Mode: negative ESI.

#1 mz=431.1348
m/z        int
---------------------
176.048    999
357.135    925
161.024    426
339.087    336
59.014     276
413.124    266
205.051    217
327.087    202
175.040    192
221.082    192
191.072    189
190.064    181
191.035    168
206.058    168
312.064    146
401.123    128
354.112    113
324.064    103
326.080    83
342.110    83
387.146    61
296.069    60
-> Ion C22H23O9-, likely [M-H]- of C22H24O9; structure open. (p = 0.99). CE 27.5.
Peak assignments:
m/z 59.014 C2H3O2-
m/z 161.024 C9H5O3-
m/z 175.040 C10H7O3-
m/z 176.048 C10H8O3-•
m/z 190.064 C11H10O3-•
m/z 191.035 C10H7O4-
m/z 191.072 C11H11O3-
m/z 205.051 C11H9O4-
m/z 206.058 C11H10O4-•
m/z 221.082 C12H13O4-
m/z 312.064 C17H12O6-•
m/z 324.064 C18H12O6-•
m/z 327.087 C18H15O6-
m/z 339.087 C19H15O6-
m/z 354.112 C20H18O6-•
m/z 357.135 C20H21O6-
m/z 387.146 C21H23O7-
m/z 413.124 C22H21O8-

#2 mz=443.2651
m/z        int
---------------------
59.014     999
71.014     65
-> Ion formula C23H39O8-; adduct and structure open. (p = 0.98). CE 27.5.
Peak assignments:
m/z 59.014 C2H3O2-
m/z 71.014 C3H3O2-

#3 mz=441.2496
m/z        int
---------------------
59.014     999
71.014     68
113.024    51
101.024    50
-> Ion formula C23H37O8-; adduct and structure open. (p = 0.98). CE 27.5.
Peak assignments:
m/z 59.014 C2H3O2-
m/z 71.014 C3H3O2-
m/z 101.024 C4H5O3-
m/z 113.024 C5H5O3-

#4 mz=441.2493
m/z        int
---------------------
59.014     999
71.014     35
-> Ion C23H37O8-, likely [M-H]- of C23H38O8; structure open. (p = 0.93). CE 27.5.
Peak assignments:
m/z 59.014 C2H3O2-

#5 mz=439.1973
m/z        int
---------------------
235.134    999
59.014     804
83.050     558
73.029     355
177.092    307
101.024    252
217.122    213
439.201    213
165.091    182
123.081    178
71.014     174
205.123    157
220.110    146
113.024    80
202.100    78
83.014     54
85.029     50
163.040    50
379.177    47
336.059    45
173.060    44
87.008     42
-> Ion C22H31O9-, likely [M-H]- of C22H32O9; structure open. (p = 0.98). CE 27.5.
Peak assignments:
m/z 59.014 C2H3O2-
m/z 71.014 C3H3O2-
m/z 73.029 C3H5O2-
m/z 83.014 C4H3O2-
m/z 83.050 C5H7O-
m/z 85.029 C4H5O2-
m/z 87.008 C3H3O3-
m/z 101.024 C4H5O3-
m/z 113.024 C5H5O3-
m/z 123.081 C8H11O-
m/z 163.040 C9H7O3-
m/z 177.092 C11H13O2-
m/z 205.123 C13H17O2-
m/z 220.110 C13H16O3-•
m/z 235.134 C14H19O3-
m/z 379.177 C20H27O7-
m/z 439.201 C22H31O9- precursor

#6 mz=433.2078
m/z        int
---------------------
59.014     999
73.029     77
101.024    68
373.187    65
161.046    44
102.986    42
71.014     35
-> Ion formula C20H33O10-; adduct and structure open. (p = 1.00). CE 27.5.
Peak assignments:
m/z 59.014 C2H3O2-
m/z 73.029 C3H5O2-
m/z 101.024 C4H5O3-
m/z 161.046 C6H9O5-
m/z 373.187 C18H29O8-

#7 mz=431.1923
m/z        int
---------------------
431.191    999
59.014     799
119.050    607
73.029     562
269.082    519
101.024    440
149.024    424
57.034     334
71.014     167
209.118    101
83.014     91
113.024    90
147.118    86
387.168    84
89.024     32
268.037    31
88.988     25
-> Ion formula C20H31O10-; adduct and structure open. (p = 1.00). CE 27.5.
Peak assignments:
m/z 57.034 C3H5O-
m/z 59.014 C2H3O2-
m/z 71.014 C3H3O2-
m/z 73.029 C3H5O2-
m/z 83.014 C4H3O2-
m/z 89.024 C3H5O3-
m/z 101.024 C4H5O3-
m/z 113.024 C5H5O3-
m/z 119.050 C8H7O-
m/z 147.118 C11H15-
m/z 149.024 C8H5O3-
m/z 209.118 C12H17O3-
m/z 387.168 C18H27O9-
m/z 431.191 C20H31O10- precursor

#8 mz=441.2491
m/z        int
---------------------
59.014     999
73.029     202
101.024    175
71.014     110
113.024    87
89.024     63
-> Ion C23H37O8-, likely [M-H]- of C23H38O8; structure open. (p = 0.92). CE 27.5.
Peak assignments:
m/z 59.014 C2H3O2-
m/z 71.014 C3H3O2-
m/z 73.029 C3H5O2-
m/z 89.024 C3H5O3-
m/z 101.024 C4H5O3-
m/z 113.024 C5H5O3-

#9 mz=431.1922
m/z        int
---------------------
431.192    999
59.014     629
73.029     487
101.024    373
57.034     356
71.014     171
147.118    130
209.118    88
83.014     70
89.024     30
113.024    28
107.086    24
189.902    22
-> Ion formula C20H31O10-; adduct and structure open. (p = 1.00). CE 27.5.
Peak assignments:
m/z 57.034 C3H5O-
m/z 59.014 C2H3O2-
m/z 71.014 C3H3O2-
m/z 73.029 C3H5O2-
m/z 83.014 C4H3O2-
m/z 89.024 C3H5O3-
m/z 101.024 C4H5O3-
m/z 113.024 C5H5O3-
m/z 147.118 C11H15-
m/z 209.118 C12H17O3-
m/z 431.192 C20H31O10- precursor

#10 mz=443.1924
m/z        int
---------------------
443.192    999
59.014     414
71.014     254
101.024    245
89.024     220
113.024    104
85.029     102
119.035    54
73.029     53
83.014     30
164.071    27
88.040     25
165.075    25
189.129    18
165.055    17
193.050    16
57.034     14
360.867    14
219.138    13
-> Ion C21H31O10-, likely [M-H]- of C21H32O10; structure open. Class: Prenol lipids. (p = 0.98). CE 27.5.
Possible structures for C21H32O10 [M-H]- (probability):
dihydrophaseic acid 4-O-glucoside, CC(C=CC1(O)C2(C)COC1(C)CC(OC1OC(CO)C(O)C(O)C1O)C2)=CC(=O)O, p=16%
something else, p=84%
Peak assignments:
m/z 59.014 C2H3O2-
m/z 71.014 C3H3O2-
m/z 73.029 C3H5O2-
m/z 83.014 C4H3O2-
m/z 85.029 C4H5O2-
m/z 89.024 C3H5O3-
m/z 101.024 C4H5O3-
m/z 113.024 C5H5O3-
m/z 119.035 C4H7O4-
m/z 165.055 C9H9O3-
m/z 189.129 C13H17O-
m/z 443.192 C21H31O10- precursor

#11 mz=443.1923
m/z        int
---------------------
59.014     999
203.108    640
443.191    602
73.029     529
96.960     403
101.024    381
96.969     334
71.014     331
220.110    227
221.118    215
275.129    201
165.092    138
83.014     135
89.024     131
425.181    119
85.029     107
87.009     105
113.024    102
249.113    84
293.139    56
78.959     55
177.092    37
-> Ion C21H31O10-, likely [M-H]- of C21H32O10; structure open. (p = 0.92). CE 27.5.
Peak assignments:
m/z 59.014 C2H3O2-
m/z 71.014 C3H3O2-
m/z 73.029 C3H5O2-
m/z 83.014 C4H3O2-
m/z 85.029 C4H5O2-
m/z 87.009 C3H3O3-
m/z 89.024 C3H5O3-
m/z 101.024 C4H5O3-
m/z 113.024 C5H5O3-
m/z 165.092 C10H13O2-
m/z 203.108 C13H15O2-
m/z 220.110 C13H16O3-•
m/z 221.118 C13H17O3-
m/z 249.113 C14H17O4-
m/z 275.129 C16H19O4-
m/z 293.139 C16H21O5-
m/z 425.181 C21H29O9-
m/z 443.191 C21H31O10- precursor

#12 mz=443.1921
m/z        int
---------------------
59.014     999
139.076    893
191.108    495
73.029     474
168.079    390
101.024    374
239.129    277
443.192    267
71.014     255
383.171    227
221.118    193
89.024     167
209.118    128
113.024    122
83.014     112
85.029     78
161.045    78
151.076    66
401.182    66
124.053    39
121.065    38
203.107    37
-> Ion formula C21H31O10-; adduct and structure open. Class: Fatty Acyls. (p = 1.00). CE 27.5.
Peak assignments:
m/z 59.014 C2H3O2-
m/z 71.014 C3H3O2-
m/z 73.029 C3H5O2-
m/z 83.014 C4H3O2-
m/z 85.029 C4H5O2-
m/z 89.024 C3H5O3-
m/z 101.024 C4H5O3-
m/z 113.024 C5H5O3-
m/z 139.076 C8H11O2-
m/z 151.076 C9H11O2-
m/z 161.045 C6H9O5-
m/z 168.079 C9H12O3-•
m/z 191.108 C12H15O2-
m/z 209.118 C12H17O3-
m/z 221.118 C13H17O3-
m/z 239.129 C13H19O4-
m/z 383.171 C19H27O8-
m/z 401.182 C19H29O9-
m/z 443.192 C21H31O10- precursor

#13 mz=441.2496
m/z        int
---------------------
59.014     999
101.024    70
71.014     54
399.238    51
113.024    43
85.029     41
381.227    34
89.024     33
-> Ion C23H37O8-, likely [M-H]- of C23H38O8; structure open. (p = 0.93). CE 27.5.
Peak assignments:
m/z 59.014 C2H3O2-
m/z 71.014 C3H3O2-
m/z 85.029 C4H5O2-
m/z 101.024 C4H5O3-
m/z 113.024 C5H5O3-
m/z 399.238 C21H35O7-

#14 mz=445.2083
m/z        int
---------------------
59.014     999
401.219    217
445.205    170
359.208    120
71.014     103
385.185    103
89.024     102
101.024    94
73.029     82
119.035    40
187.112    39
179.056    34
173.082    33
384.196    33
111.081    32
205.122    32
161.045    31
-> Ion formula C21H33O10-; adduct and structure open. (p = 1.00). CE 27.5.
Peak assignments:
m/z 59.014 C2H3O2-
m/z 71.014 C3H3O2-
m/z 73.029 C3H5O2-
m/z 89.024 C3H5O3-
m/z 101.024 C4H5O3-
m/z 119.035 C4H7O4-
m/z 359.208 C18H31O7-
m/z 401.219 C20H33O8-
m/z 445.205 C21H33O10- precursor

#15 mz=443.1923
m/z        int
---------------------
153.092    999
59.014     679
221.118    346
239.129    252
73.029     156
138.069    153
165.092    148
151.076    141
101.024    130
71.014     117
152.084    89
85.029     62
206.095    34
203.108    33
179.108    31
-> Ion C21H31O10-, likely [M-H]- of C21H32O10; structure open. (p = 0.99). CE 27.5.
Peak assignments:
m/z 59.014 C2H3O2-
m/z 71.014 C3H3O2-
m/z 73.029 C3H5O2-
m/z 85.029 C4H5O2-
m/z 101.024 C4H5O3-
m/z 138.069 C8H10O2-•
m/z 151.076 C9H11O2-
m/z 153.092 C9H13O2-
m/z 165.092 C10H13O2-
m/z 221.118 C13H17O3-
m/z 239.129 C13H19O4-

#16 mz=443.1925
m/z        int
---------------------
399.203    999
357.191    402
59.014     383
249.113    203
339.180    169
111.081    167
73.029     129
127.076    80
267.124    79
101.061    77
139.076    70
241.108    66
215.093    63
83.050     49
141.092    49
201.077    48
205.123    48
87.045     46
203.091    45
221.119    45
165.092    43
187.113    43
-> Ion C21H31O10-, likely [M-H]- of C21H32O10; structure open. (p = 0.92). CE 27.5.
Peak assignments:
m/z 59.014 C2H3O2-
m/z 73.029 C3H5O2-
m/z 83.050 C5H7O-
m/z 87.045 C4H7O2-
m/z 101.061 C5H9O2-
m/z 111.081 C7H11O-
m/z 127.076 C7H11O2-
m/z 139.076 C8H11O2-
m/z 141.092 C8H13O2-
m/z 165.092 C10H13O2-
m/z 187.113 C13H15O-
m/z 201.077 C9H13O5-
m/z 215.093 C10H15O5-
m/z 221.119 C13H17O3-
m/z 241.108 C12H17O5-
m/z 249.113 C14H17O4-
m/z 267.124 C14H19O5-
m/z 357.191 C18H29O7-
m/z 399.203 C20H31O8-

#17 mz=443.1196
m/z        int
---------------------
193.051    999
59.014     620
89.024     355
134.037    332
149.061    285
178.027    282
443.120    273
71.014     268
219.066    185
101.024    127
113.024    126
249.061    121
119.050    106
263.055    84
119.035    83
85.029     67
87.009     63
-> Ion C19H23O12-, likely [M-H]- of C19H24O12; structure open. (p = 0.96). CE 27.5.
Peak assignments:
m/z 59.014 C2H3O2-
m/z 71.014 C3H3O2-
m/z 85.029 C4H5O2-
m/z 87.009 C3H3O3-
m/z 89.024 C3H5O3-
m/z 101.024 C4H5O3-
m/z 113.024 C5H5O3-
m/z 119.035 C4H7O4-
m/z 119.050 C8H7O-
m/z 134.037 C8H6O2-•
m/z 149.061 C9H9O2-
m/z 178.027 C9H6O4-•
m/z 193.051 C10H9O4-
m/z 219.066 C12H11O4-
m/z 249.061 C9H13O8-
m/z 443.120 C19H23O12- precursor

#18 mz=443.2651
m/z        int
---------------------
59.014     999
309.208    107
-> Ion formula C23H39O8-; adduct and structure open. (p = 0.95). CE 27.5.
Peak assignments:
m/z 59.014 C2H3O2-
m/z 309.208 C18H29O4-

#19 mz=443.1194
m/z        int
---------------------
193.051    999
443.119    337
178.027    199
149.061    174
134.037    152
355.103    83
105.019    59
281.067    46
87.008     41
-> Ion C19H23O12-, likely [M-H]- of C19H24O12; structure open. (p = 0.98). CE 27.5.
Peak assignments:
m/z 87.008 C3H3O3-
m/z 105.019 C3H5O4-
m/z 134.037 C8H6O2-•
m/z 149.061 C9H9O2-
m/z 178.027 C9H6O4-•
m/z 193.051 C10H9O4-
m/z 281.067 C13H13O7-
m/z 355.103 C16H19O9-
m/z 443.119 C19H23O12- precursor

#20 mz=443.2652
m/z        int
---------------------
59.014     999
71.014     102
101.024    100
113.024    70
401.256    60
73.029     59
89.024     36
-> Ion formula C23H39O8-; adduct and structure open. (p = 0.98). CE 27.5.
Peak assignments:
m/z 59.014 C2H3O2-
m/z 71.014 C3H3O2-
m/z 73.029 C3H5O2-
m/z 101.024 C4H5O3-
m/z 113.024 C5H5O3-
m/z 401.256 C21H37O7-

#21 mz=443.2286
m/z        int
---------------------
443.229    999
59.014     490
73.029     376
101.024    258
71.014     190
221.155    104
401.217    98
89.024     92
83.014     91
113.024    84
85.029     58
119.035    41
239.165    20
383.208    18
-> Ion C22H35O9-, likely [M-H]- of C22H36O9; structure open. (p = 0.99). CE 27.5.
Peak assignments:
m/z 59.014 C2H3O2-
m/z 71.014 C3H3O2-
m/z 73.029 C3H5O2-
m/z 83.014 C4H3O2-
m/z 85.029 C4H5O2-
m/z 89.024 C3H5O3-
m/z 101.024 C4H5O3-
m/z 113.024 C5H5O3-
m/z 119.035 C4H7O4-
m/z 221.155 C14H21O2-
m/z 239.165 C14H23O3-
m/z 443.229 C22H35O9- precursor

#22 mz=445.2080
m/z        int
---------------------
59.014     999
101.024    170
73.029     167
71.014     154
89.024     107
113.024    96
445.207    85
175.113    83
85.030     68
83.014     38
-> Ion formula C21H33O10-; adduct and structure open. Class: Fatty Acyls. (p = 1.00). CE 27.5.
Peak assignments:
m/z 59.014 C2H3O2-
m/z 71.014 C3H3O2-
m/z 73.029 C3H5O2-
m/z 85.030 C4H5O2-
m/z 89.024 C3H5O3-
m/z 101.024 C4H5O3-
m/z 113.024 C5H5O3-
m/z 175.113 C12H15O-
m/z 445.207 C21H33O10- precursor

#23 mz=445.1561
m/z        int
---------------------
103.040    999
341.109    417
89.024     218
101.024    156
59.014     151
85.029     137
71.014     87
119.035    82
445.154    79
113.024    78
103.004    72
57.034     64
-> Ion formula C16H29O14-; adduct and structure open. (p = 0.99). CE 27.5.
Peak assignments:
m/z 57.034 C3H5O-
m/z 59.014 C2H3O2-
m/z 71.014 C3H3O2-
m/z 85.029 C4H5O2-
m/z 89.024 C3H5O3-
m/z 101.024 C4H5O3-
m/z 103.004 C3H3O4-
m/z 103.040 C4H7O3-
m/z 113.024 C5H5O3-
m/z 119.035 C4H7O4-
m/z 341.109 C12H21O11-
m/z 445.154 C16H29O14- precursor

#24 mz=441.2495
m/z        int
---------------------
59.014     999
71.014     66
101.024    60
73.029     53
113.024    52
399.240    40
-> Ion C23H37O8-, likely [M-H]- of C23H38O8; structure open. (p = 0.93). CE 27.5.
Peak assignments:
m/z 59.014 C2H3O2-
m/z 71.014 C3H3O2-
m/z 73.029 C3H5O2-
m/z 101.024 C4H5O3-
m/z 113.024 C5H5O3-
m/z 399.240 C21H35O7-

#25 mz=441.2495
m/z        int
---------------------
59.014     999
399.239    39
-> Ion C23H37O8-, likely [M-H]- of C23H38O8; structure open. (p = 0.93). CE 27.5.
Peak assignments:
m/z 59.014 C2H3O2-

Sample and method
Organism listed for the study: Selaginella moellendorffii
MS platform: Q Exactive
Project: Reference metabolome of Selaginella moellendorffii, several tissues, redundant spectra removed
